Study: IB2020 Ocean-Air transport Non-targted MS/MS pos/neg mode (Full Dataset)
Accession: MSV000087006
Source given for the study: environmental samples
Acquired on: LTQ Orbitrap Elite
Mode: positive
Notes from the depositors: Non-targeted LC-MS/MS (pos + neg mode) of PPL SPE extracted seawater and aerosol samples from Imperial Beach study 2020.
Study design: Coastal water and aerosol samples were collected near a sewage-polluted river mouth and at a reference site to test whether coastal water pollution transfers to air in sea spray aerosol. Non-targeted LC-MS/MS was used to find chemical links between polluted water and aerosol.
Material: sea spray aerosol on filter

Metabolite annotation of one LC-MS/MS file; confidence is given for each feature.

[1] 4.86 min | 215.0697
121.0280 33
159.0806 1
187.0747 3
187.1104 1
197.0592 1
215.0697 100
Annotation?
Composition C13H11O3+; not identified further. Confidence 1.00.
Annotated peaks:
- 121.0280 C7H5O2+ (C6H6O lost)
- 187.0747 C12H11O2+ (CO lost)
- 215.0697 precursor

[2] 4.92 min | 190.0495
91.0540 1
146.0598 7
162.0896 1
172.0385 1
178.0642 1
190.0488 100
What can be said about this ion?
Ion C10H8NO3+, likely [M+H]+ of C10H7NO3; structure open. Confidence 0.75.
Annotated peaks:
- 91.0540 C7H7+ (C3HNO3 lost)
- 146.0598 C9H8NO+ (CO2 lost)
- 172.0385 C10H6NO2+ (H2O lost)
- 190.0488 precursor
Ranked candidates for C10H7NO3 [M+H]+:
- 0.17 O=C(O)c1ccc(O)c2ncccc12
- 0.83 none of these

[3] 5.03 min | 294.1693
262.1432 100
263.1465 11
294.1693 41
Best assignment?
Composition C16H24NO4+; not identified further. Confidence 1.00.
Annotated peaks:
- 262.1432 C15H20NO3+ (CH4O lost)
- 294.1693 precursor
